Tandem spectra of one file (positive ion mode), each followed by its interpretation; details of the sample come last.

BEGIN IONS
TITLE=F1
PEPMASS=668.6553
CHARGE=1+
71.0854 44 C5H11+
83.0853 66 C6H11+
85.1011 31 C6H13+
97.1010 100 C7H13+
111.1165 34 C8H15+
125.1319 29 C9H17+
153.9237 27
163.1870 25
378.2338 27
388.2765 29
591.6080 57 C40H79O2+
END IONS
Ion formula C42H86NO4+; adduct and structure open. RT = 20.8 min Energy setting: 30.

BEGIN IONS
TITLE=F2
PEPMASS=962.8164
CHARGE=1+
105.0699 30 C8H9+
107.0860 26 C8H11+
109.1012 39 C8H13+
117.0696 19 C9H9+
119.0856 39 C9H11+
121.1014 37 C9H13+
129.0700 14 C10H9+
131.0857 37 C10H11+
133.1015 20 C10H13+
135.1172 33 C10H15+
145.1015 19 C11H13+
147.1166 21 C11H15+
149.1328 21 C11H17+
159.1171 15 C12H15+
161.1334 16
173.1321 16 C13H17+
185.1333 16
187.1482 21 C14H19+
197.1315 14 C15H17+
201.1644 29
267.2104 19 C20H27+
353.3067 37 C25H39N+•
365.3055 23
637.5223 19
639.5371 17
641.5548 61
643.5669 100 C45H73NO+•
649.5193 46 C43H69O4+
END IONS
Ion formula C62H108NO6+; adduct and structure open. Likely class: Glycerolipids. RT = 20.9 min Energy setting: 30.

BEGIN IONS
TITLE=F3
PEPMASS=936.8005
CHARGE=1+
105.0695 12 C8H9+
107.0851 12 C8H11+
109.1009 21 C8H13+
117.0696 16 C9H9+
119.0853 14 C9H11+
121.1008 19 C9H13+
123.1168 9 C9H15+
129.0696 7 C10H9+
131.0853 22 C10H11+
133.1009 10 C10H13+
135.1167 17 C10H15+
145.1011 15 C11H13+
149.1324 10 C11H17+
159.1167 14 C12H15+
161.1323 7 C12H17+
173.1324 11 C13H17+
185.1323 8 C14H17+
187.1481 8 C14H19+
201.1636 31 C15H21+
265.2522 9 C18H33O+
267.2107 14 C20H27+
285.2213 10 C20H29O+
339.2889 25 C21H39O3+
353.3047 24 C22H41O3+
617.5499 100 C40H73O4+
618.5516 10
623.5039 21 C41H67O4+
637.5188 21 C42H69O4+
END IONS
triacylglycerol; TG 57:7; C60H102O6; [M+NH4]+. RT = 20.9 min Energy setting: 30.

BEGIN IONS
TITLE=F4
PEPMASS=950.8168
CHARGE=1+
105.0696 18 C8H9+
107.0851 12 C8H11+
109.1010 40 C8H13+
117.0701 18 C9H9+
119.0857 23 C9H11+
121.1008 31 C9H13+
123.1164 13 C9H15+
131.0858 24 C10H11+
133.1015 17 C10H13+
135.1171 23 C10H15+
145.1014 18 C11H13+
147.1169 14 C11H15+
149.1320 14 C11H17+
159.1173 18 C12H15+
161.1325 15 C12H17+
173.1329 15 C13H17+
185.1321 11 C14H17+
187.1482 12 C14H19+
201.1638 35 C15H21+
265.2516 11 C18H33O+
267.2111 14 C20H27+
339.2879 28 C21H39O3+
367.3212 19
623.5078 21
627.5341 21 C41H71O4+
629.5515 36 C44H71NO+•
631.5652 100 C41H75O4+
651.5381 22
END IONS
Ion formula C61H108NO6+; adduct and structure open. Likely class: Glycerolipids. RT = 20.9 min Energy setting: 30.

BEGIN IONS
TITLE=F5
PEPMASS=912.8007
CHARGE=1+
97.1010 21 C7H13+
107.0852 24 C8H11+
109.1010 41 C8H13+
111.1168 10 C8H15+
119.0854 9 C9H11+
121.1009 39 C9H13+
123.1166 21 C9H15+
133.1010 10 C10H13+
135.1167 36 C10H15+
137.1326 9 C10H17+
149.1321 20 C11H17+
161.1325 10 C12H17+
163.1481 18 C12H19+
177.1637 9 C13H21+
263.2368 9 C18H31O+
265.2523 15 C18H33O+
289.2522 21 C20H33O+
325.2739 9 C20H37O3+
589.5187 100 C38H69O4+
590.5222 9
591.5361 12 C41H69NO+•
599.5028 57 C39H67O4+
613.5189 97 C40H69O4+
614.5232 9
615.5345 73 C40H71O4+
617.5499 21 C40H73O4+
625.5161 10 C41H69O4+
627.5344 86 C41H71O4+
END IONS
[M+NH4]+ of TG 55:5, C58H102O6 (rule-based lipid annotation). RT = 20.9 min Energy setting: 30.

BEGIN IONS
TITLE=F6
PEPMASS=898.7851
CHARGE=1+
95.0853 18 C7H11+
97.1010 7 C7H13+
107.0852 4 C8H11+
109.1010 14 C8H13+
111.1167 4
121.1010 8 C9H13+
123.1166 7 C9H15+
133.1010 2
135.1167 8 C10H15+
137.1322 3
149.1325 5 C11H17+
151.1480 2
161.1324 2
163.1481 5 C12H19+
165.1635 2
245.2258 2
247.2417 3
263.2368 6 C18H31O+
265.2525 12 C18H33O+
339.2892 4 C21H39O3+
587.5003 2
601.5187 100 C39H69O4+
602.5225 9
603.5345 48 C39H71O4+
604.5397 6
614.5247 2
615.5290 3
629.5499 2
END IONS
Ion C57H104NO6+, likely [M+NH4]+ of C57H100O6; structure open. Likely class: Glycerolipids. RT = 20.9 min Energy setting: 30.

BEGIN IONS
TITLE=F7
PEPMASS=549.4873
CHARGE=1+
67.0541 21 C5H7+
69.0698 28 C5H9+
71.0855 17 C5H11+
81.0698 28 C6H9+
83.0854 28 C6H11+
85.1013 12 C6H13+
88.1121 14
95.0856 53 C7H11+
97.1013 26 C7H13+
109.1013 25 C8H13+
111.0799 8 C7H11O+
111.1171 15 C8H15+
121.1012 16 C9H13+
123.1167 8 C9H15+
135.1168 12 C10H15+
137.1314 12 C10H17+
163.1498 9
233.2265 12 C17H29+
549.4880 100 C35H65O4+ (precursor)
END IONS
Ion C35H65O4+, likely [M+H-H2O]+ of C35H66O5; structure open. Likely class: Glycerolipids. RT = 20.9 min Energy setting: 30.

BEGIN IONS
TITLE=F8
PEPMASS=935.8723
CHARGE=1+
102.1275 100 C6H16N+
103.1310 36
109.1014 5 C8H13+
201.1646 9
312.7770 5
339.2911 8
353.3063 6
617.5501 29
623.5031 7
END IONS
Ion formula C58H115N2O6+; adduct and structure open. Another ion of the same compound would help confirm this. RT = 20.9 min Energy setting: 30.

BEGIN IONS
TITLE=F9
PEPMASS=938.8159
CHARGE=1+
105.0697 13 C8H9+
107.0854 15 C8H11+
109.1009 37 C8H13+
111.1165 12 C8H15+
117.0699 10 C9H9+
119.0851 21 C9H11+
121.1009 32 C9H13+
123.1165 16 C9H15+
131.0849 15 C10H11+
133.1009 15 C10H13+
135.1166 26 C10H15+
147.1168 13 C11H15+
149.1323 18 C11H17+
161.1323 20 C12H17+
163.1480 12 C12H19+
173.1331 9 C13H17+
175.1481 13 C13H19+
265.2529 12 C18H33O+
269.2266 10 C20H29+
287.2364 26 C20H31O+
339.2890 11 C21H39O3+
353.3055 15
615.5345 22 C40H71O4+
617.5496 94 C40H73O4+
619.5659 18 C40H75O4+
625.5186 100 C41H69O4+
639.5344 72 C42H71O4+
641.5513 16
END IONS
[M+NH4]+ of TG 57:6, C60H104O6 (rule-based lipid annotation). Only the total of carbons and double bonds is known. RT = 21.0 min Energy setting: 30.

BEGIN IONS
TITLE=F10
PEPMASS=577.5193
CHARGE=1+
67.0544 10 C5H7+
69.0698 13 C5H9+
71.0855 12 C5H11+
79.0357 8
81.0698 23 C6H9+
83.0856 21 C6H11+
85.1011 9 C6H13+
95.0852 40 C7H11+
97.1011 22 C7H13+
109.1011 32 C8H13+
111.1169 12 C8H15+
121.1016 13 C9H13+
123.1161 11 C9H15+
135.1168 11 C10H15+
137.1322 7 C10H17+
577.5190 100 C37H69O4+ (precursor)
END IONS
Ion formula C37H69O4+; adduct and structure open. Likely class: Glycerolipids. RT = 21.1 min Energy setting: 30.

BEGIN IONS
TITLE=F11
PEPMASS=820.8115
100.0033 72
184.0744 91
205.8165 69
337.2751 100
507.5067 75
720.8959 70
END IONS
Unassigned. RT = 21.2 min Energy setting: 30.

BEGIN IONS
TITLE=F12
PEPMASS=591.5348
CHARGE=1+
69.0698 17 C5H9+
71.0855 27 C5H11+
81.0699 18 C6H9+
95.0856 29 C7H11+
97.1013 20 C7H13+
109.1016 13 C8H13+
243.1019 13
591.5306 100 C38H71O4+ (precursor)
END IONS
Best ion formula, uncertain: C38H71O4+. RT = 21.3 min Energy setting: 30.

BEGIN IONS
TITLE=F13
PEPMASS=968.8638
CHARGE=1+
105.0703 15 C8H9+
107.0854 24 C8H11+
109.1010 48 C8H13+
111.1169 21 C8H15+
117.0701 17 C9H9+
119.0859 18 C9H11+
121.1008 60 C9H13+
123.1163 23 C9H15+
131.0865 17
133.1013 16 C10H13+
135.1172 32 C10H15+
137.1334 15
149.1328 27 C11H17+
163.1477 18 C12H19+
173.1334 17
201.1638 23 C15H21+
289.2539 28
353.3017 16
617.5540 30
625.5187 27 C41H69O4+
641.5522 73
643.5668 31
645.5831 94
647.5986 35 C45H77NO+•
648.6010 30
649.6062 27
655.5663 100 C43H75O4+
669.5817 53 C44H77O4+
END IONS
Ion formula C62H114NO6+; adduct and structure open. RT = 21.3 min Energy setting: 30.

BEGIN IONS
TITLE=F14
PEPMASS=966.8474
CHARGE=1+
105.0697 13 C8H9+
107.0857 14 C8H11+
109.1007 22 C8H13+
117.0703 14 C9H9+
119.0857 12 C9H11+
121.1012 13 C9H13+
123.1171 13 C9H15+
131.0855 25 C10H11+
133.1013 15 C10H13+
135.1176 12
143.0856 9 C11H11+
145.1016 18 C11H13+
147.1178 9
159.1171 18 C12H15+
171.1162 11 C13H15+
173.1330 15 C13H17+
175.1486 9 C13H19+
201.1640 35 C15H21+
267.2113 12
285.2222 14
325.2727 13 C20H37O3+
353.3051 15 C22H41O3+
369.3358 14 C23H45O3+
397.3686 12 C28H47N+•
609.4879 13 C40H65O4+
647.5970 100 C42H79O4+
648.6009 13
681.5829 18
END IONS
Ion C62H112NO6+, likely [M+NH4]+ of C62H108O6; structure open. RT = 21.3 min Energy setting: 30.

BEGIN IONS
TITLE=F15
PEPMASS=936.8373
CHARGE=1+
100.9632 6
102.1275 100 C6H16N+
186.0184 6
226.2617 6
352.0098 8
359.7639 7
END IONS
Ion formula C61H110NO5+; adduct and structure open. Another ion of the same compound would help confirm this. RT = 21.3 min Energy setting: 30.

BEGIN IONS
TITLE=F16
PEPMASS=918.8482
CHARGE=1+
97.1009 17 C7H13+
109.1009 22 C8H13+
111.1166 10 C8H15+
121.1009 11 C9H13+
123.1165 11 C9H15+
135.1166 11 C10H15+
137.1322 5 C10H17+
149.1323 7 C11H17+
151.1478 5 C11H19+
163.1481 4
165.1635 3
265.2525 11 C18H33O+
279.2680 7 C19H35O+
589.5190 15 C38H69O4+
591.5351 9 C38H71O4+
603.5342 16 C39H71O4+
604.5378 4
605.5499 100 C39H73O4+
606.5527 11
617.5497 52 C40H73O4+
618.5547 6
619.5655 75 C40H75O4+
620.5685 7
621.5815 6 C40H77O4+
631.5654 25 C41H75O4+
632.5677 5
633.5806 19 C41H77O4+
645.5812 4 C42H77O4+
END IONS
Lipid: TG 55:2 (C58H108O6, [M+NH4]+). RT = 21.4 min Energy setting: 30.

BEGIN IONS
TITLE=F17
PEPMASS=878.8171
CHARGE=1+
95.0853 46 C7H11+
97.1009 24 C7H13+
109.1009 32 C8H13+
111.1167 12 C8H15+
121.1014 9 C9H13+
123.1166 20 C9H15+
135.1166 11 C10H15+
137.1322 11 C10H17+
149.1322 7 C11H17+
233.2263 5 C17H29+
239.2374 6 C16H31O+
251.2368 6 C17H31O+
267.2684 6 C18H35O+
535.4715 8 C34H63O4+
549.4872 11 C35H65O4+
563.5018 23 C36H67O4+
565.5191 42 C36H69O4+
577.5187 100 C37H69O4+
578.5219 12
579.5347 21 C37H71O4+
591.5345 96 C38H71O4+
592.5376 11
593.5502 94 C38H73O4+
594.5535 10
605.5504 71 C39H73O4+
606.5549 8
619.5646 18 C40H75O4+
633.5806 10 C41H77O4+
END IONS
Lipid: TG 52:1 (C55H104O6, [M+NH4]+). Sum composition; the individual chains are not resolved. RT = 21.4 min Energy setting: 30.

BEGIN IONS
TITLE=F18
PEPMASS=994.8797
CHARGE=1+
105.0696 16 C8H9+
107.0853 11 C8H11+
109.1010 18 C8H13+
117.0699 16 C9H9+
119.0857 22 C9H11+
121.1012 15 C9H13+
123.1171 11 C9H15+
129.0698 10 C10H9+
131.0851 26 C10H11+
133.1014 9 C10H13+
135.1168 10 C10H15+
145.1014 17 C11H13+
157.1019 9 C12H13+
159.1172 15 C12H15+
171.1164 8 C13H15+
173.1328 11 C13H17+
185.1324 8 C14H17+
187.1489 9
199.1490 7
201.1637 37 C15H21+
267.2108 15 C20H27+
285.2232 10
353.3063 26 C25H39N+•
397.3685 20 C28H47N+•
637.5197 26 C42H69O4+
675.6281 100 C44H83O4+
676.6366 9 C47H82NO+
681.5803 10 C45H77O4+
END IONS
Ion formula C64H116NO6+; adduct and structure open. Likely class: Glycerolipids. RT = 21.4 min Energy setting: 30.

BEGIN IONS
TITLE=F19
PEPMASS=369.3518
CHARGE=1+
81.0697 12 C6H9+
83.0854 10 C6H11+
95.0854 18 C7H11+
97.1010 8 C7H13+
107.0855 7 C8H11+
109.1008 23 C8H13+
111.1165 7 C8H15+
121.1010 11 C9H13+
123.1164 13 C9H15+
133.1012 6 C10H13+
135.1168 26 C10H15+
137.1324 7 C10H17+
147.1167 39 C11H15+
149.1323 15 C11H17+
161.1322 40 C12H17+
163.1483 7 C12H19+
175.1485 22 C13H19+
189.1638 12 C14H21+
201.1639 7 C15H21+
203.1798 8 C15H23+
215.1788 9 C16H23+
233.2268 8 C17H29+
243.2110 11 C18H27+
257.2271 9
259.2420 9 C19H31+
273.2580 7 C20H33+
287.2732 10 C21H35+
369.3513 100 C27H45+ (precursor)
END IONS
Ion formula C27H45+; adduct and structure open. Likely class: Steroids and steroid derivatives. RT = 21.5 min Energy setting: 30.

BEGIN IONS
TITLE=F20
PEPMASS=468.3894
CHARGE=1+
88.1118 26
89.0596 92
133.0856 100
177.1127 42
187.1516 22
270.7816 19
283.1744 57 C12H27O7+
END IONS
Ion formula C24H54NO7+; adduct and structure open. Likely class: Organooxygen compounds. RT = 21.5 min Energy setting: 30.

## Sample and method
Organism: Caenorhabditis elegans
MS platform: Thermo Orbitrap ID-X Tribrid
Medium: NGM plates with OP50, 51 mM NaCl
Material: whole worms (day 1 adults)
Method: positive mode lipidomics, C18
Genotype: wild type
Time: day 1 adult
Sample metadata: sample source: C.Elegans tissue
Dataset: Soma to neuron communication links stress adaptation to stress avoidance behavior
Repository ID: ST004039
